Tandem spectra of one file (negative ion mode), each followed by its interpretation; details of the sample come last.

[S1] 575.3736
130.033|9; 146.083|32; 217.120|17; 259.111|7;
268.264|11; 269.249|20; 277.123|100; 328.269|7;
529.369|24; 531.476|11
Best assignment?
Ion formula C29H55N2O7S-; adduct and structure open. Estimated probability 0.96. Retention 7.0 min. Collision energy 28.
Assigned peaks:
m/z 130.033 C5H8NOS-
m/z 146.083 C6H12NO3-
m/z 217.120 C9H17N2O4-
m/z 269.249 C17H33O2-
m/z 328.269 C19H38NOS-
m/z 529.369 C28H53N2O5S- (CH2O2 lost)

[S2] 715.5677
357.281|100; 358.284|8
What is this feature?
Ion formula C48H75O4-; adduct and structure open. This ion alone may not settle the call. Estimated probability 0.96. Retention 7.0 min. Collision energy 28.
Assigned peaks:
m/z 357.281 C24H37O2-

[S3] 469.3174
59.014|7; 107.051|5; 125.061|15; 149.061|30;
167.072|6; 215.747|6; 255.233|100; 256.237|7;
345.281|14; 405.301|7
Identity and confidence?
Ion formula C26H45O7-; adduct and structure open. Estimated probability 0.99. Retention 7.0 min. Collision energy 28.
Assigned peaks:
m/z 59.014 C2H3O2-
m/z 107.051 C7H7O-
m/z 125.061 C7H9O2-
m/z 149.061 C9H9O2-
m/z 167.072 C9H11O3-
m/z 255.233 C16H31O2-
m/z 345.281 C23H37O2- (C3H8O5 lost)
m/z 405.301 C25H41O4- (CH2O2 + H2O lost)

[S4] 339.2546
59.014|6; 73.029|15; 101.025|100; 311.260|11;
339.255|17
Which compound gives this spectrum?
Ion formula C20H35O4-; adduct and structure open. Estimated probability 0.97. Retention 7.0 min. Collision energy 28.
Assigned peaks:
m/z 59.014 C2H3O2-
m/z 73.029 C3H5O2-
m/z 101.025 C4H5O3-
m/z 311.260 C19H35O3- (CO lost)
m/z 339.255 precursor

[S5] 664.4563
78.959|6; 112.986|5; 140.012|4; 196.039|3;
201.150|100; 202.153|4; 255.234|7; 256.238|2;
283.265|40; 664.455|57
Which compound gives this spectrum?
Ion formula C34H67NO9P-; adduct and structure open. Estimated probability 0.94. Retention 7.0 min. Collision energy 28.
Assigned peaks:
m/z 78.959 O3P-
m/z 140.012 C2H7NO4P-
m/z 201.150 C11H21O3-
m/z 255.234 C16H31O2-
m/z 283.265 C18H35O2-
m/z 664.455 precursor

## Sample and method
Organism: Mus musculus
MS platform: Thermo Q Exactive HF hybrid Orbitrap
Study design: Lipidomics of liver from wild-type and Cyp2c44 knockout mice on standard chow, testing whether loss of the epoxygenase changes hepatic lipid and fatty acid levels. Liver homogenates were analysed in positive and negative ionisation modes.
Material: liver
Medium: standard chow diet
Data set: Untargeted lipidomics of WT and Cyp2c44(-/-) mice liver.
